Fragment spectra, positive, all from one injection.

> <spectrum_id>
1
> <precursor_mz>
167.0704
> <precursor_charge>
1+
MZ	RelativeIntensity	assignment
84.960	0.056
95.049	1.000	C6H7O+ loss of C3H4O2
96.053	0.036
102.948	0.039
115.964	0.048
117.960	0.101
121.028	0.106	C7H5O2+ loss of C2H6O
123.080	0.074	C8H11O+ loss of CO2
124.087	0.144
125.071	0.038
125.082	0.121
125.964	0.074
126.066	0.036
126.955	0.056
139.039	0.042	C7H7O3+ loss of C2H4
142.967	0.047
143.965	0.049
144.966	0.059
149.023	0.053
149.060	0.198	C9H9O2+ loss of H2O
150.065	0.038
167.070	0.299	C9H11O3+ (precursor)
Call: Ion C9H11O3+, likely [M+H]+ of C9H10O3; structure open. (p = 0.94). Observed at 2.5 min.
Candidates for C9H10O3 [M+H]+, with the chance of each: 4-ethoxybenzoic acid, CCOc1ccc(C(=O)O)cc1 0.26; 3-ethoxybenzoic acid, CCOc1cccc(C(=O)O)c1 0.04; none of these 0.70

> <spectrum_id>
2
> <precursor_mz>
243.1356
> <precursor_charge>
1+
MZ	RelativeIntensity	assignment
57.070	0.120	C4H9+
69.067	0.021
71.086	0.042	C5H11+
83.086	0.023	C6H11+
95.086	0.026	C7H11+
104.998	0.028
109.049	0.029
187.112	0.033	C13H15O+ loss of CH5NaO
201.164	0.030
215.145	0.033
226.081	0.053
243.136	1.000	C14H20NaO2+ (precursor)
Call: The ion is C14H20NaO2+. This ion alone may not settle the call. (p = 0.97). Observed at 2.5 min.

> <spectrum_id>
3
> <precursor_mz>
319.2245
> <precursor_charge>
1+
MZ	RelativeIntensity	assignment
57.071	0.025	C4H9+
57.903	0.016
67.054	0.022	C5H7+
73.958	0.018
88.076	0.033
95.085	0.035	C7H11+
109.101	0.034	C8H13+
161.133	0.024	C12H17+
263.195	0.019
270.279	0.026
319.224	1.000	C18H32NaO3+ (precursor)
Call: The ion is C18H32NaO3+. This ion alone may not settle the call. (p = 0.92). Observed at 2.5 min.

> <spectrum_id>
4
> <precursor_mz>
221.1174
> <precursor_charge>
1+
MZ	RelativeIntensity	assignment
57.070	0.544	C4H9+
72.937	0.022
81.070	0.021
95.049	0.021
95.086	0.026
113.964	0.068
115.943	0.020
119.049	0.036
138.959	0.159
147.044	1.000	C9H7O2+ loss of C4H10O
148.047	0.054
156.970	0.428
165.055	0.500	C9H9O3+ loss of C4H8
166.058	0.028
171.014	0.020
174.980	0.021
179.107	0.021
179.985	0.028
203.107	0.114	C13H15O2+ loss of H2O
221.119	0.038	C13H17O3+ (precursor)
Call: Ion C13H17O3+, likely [M+H]+ of C13H16O3; structure open. Class: Cinnamic acids and derivatives. (p = 0.96). Observed at 2.5 min.
Candidates for C13H16O3 [M+H]+, with the chance of each: 3-(3-tert-butyl-4-hydroxyphenyl)prop-2-enoic acid, CC(C)(C)c1cc(C=CC(=O)O)ccc1O 0.47; 3-(4-butoxyphenyl)prop-2-enoic acid, CCCCOc1ccc(C=CC(=O)O)cc1 0.06; 3-(5-tert-butyl-2-hydroxyphenyl)prop-2-enoic acid, CC(C)(C)c1ccc(O)c(C=CC(=O)O)c1 0.05; 3-[4-(2-methylpropoxy)phenyl]prop-2-enoic acid, CC(C)COc1ccc(C=CC(=O)O)cc1 0.04; none of these 0.38

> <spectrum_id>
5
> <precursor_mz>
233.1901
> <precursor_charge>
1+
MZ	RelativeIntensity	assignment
57.070	0.036	C4H9+
161.096	0.005	C11H13O+ loss of C5H12
177.128	0.006	C12H17O+ loss of C4H8
217.159	0.120	C15H21O+ loss of CH4
218.162	0.013
233.190	1.000	C16H25O+ (precursor)
Call: The ion is C16H25O+. (p = 0.99). Observed at 2.5 min.

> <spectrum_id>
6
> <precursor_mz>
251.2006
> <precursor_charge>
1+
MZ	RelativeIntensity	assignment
55.055	0.093	C4H7+
57.070	0.289	C4H9+
69.070	0.217	C5H9+
79.054	0.110	C6H7+
81.034	0.197	C5H5O+
81.070	0.417	C6H9+
83.086	0.111	C6H11+
93.070	0.299	C7H9+
95.085	0.396	C7H11+
97.065	0.171	C6H9O+
107.086	0.268	C8H11+
109.101	0.231	C8H13+
119.085	0.109	C9H11+
121.101	0.300	C9H13+
123.116	0.105	C9H15+
133.101	0.087	C10H13+
135.117	0.243	C10H15+
137.096	0.102	C9H13O+
177.127	0.094	C12H17O+ loss of C4H10O
191.180	0.194	C14H23+ loss of C2H4O2
233.190	0.115	C16H25O+ loss of H2O
251.201	1.000	C16H27O2+ (precursor)
Call: The ion is C16H27O2+. (p = 1.00). Observed at 2.5 min.

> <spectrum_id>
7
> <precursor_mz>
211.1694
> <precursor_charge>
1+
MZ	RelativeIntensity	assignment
57.070	0.278	C4H9+
69.070	0.204	C5H9+
71.086	0.141	C5H11+
73.065	0.456	C4H9O+
81.070	0.242	C6H9+
83.086	0.201	C6H11+
85.028	0.296	C4H5O2+
95.086	0.292	C7H11+
97.065	0.275	C6H9O+
97.101	0.136	C7H13+
99.044	0.294	C5H7O2+
101.096	0.264	C6H13O+
109.101	0.294	C8H13+
111.081	0.330	C7H11O+
123.117	0.161	C9H15+ loss of C4H8O2
127.075	0.238	C7H11O2+ loss of C6H12
128.951	0.443
137.096	0.141	C9H13O+ loss of C4H10O
139.112	0.449	C9H15O+ loss of C4H8O
146.961	0.239
193.159	0.328	C13H21O+ loss of H2O
211.169	1.000	C13H23O2+ (precursor)
Call: The ion is C13H23O2+. (p = 1.00). Observed at 2.5 min.

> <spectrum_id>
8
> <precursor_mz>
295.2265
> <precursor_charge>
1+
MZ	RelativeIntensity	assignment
57.070	0.238	C4H9+
67.055	0.203	C5H7+
69.070	0.164	C5H9+
71.086	0.167	C5H11+
79.054	0.120	C6H7+
81.070	0.344	C6H9+
83.086	0.128	C6H11+
93.070	0.199	C7H9+
95.049	0.159	C6H7O+
95.086	0.399	C7H11+
107.086	0.209	C8H11+
109.065	0.098	C7H9O+
109.101	0.249	C8H13+
119.086	0.119	C9H11+
121.101	0.183	C9H13+
123.117	0.098	C9H15+
133.101	0.135	C10H13+
135.117	0.146	C10H15+
137.096	0.136	C9H13O+
151.112	0.108	C10H15O+
277.216	0.652	C18H29O2+ loss of H2O
295.226	1.000	C18H31O3+ (precursor)
Call: The ion is C18H31O3+. (p = 1.00). Observed at 2.5 min.

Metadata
Instrument: Q Exactive
Sample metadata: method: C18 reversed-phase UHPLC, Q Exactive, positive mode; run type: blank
Study: SEED - Rat Cecum
Repository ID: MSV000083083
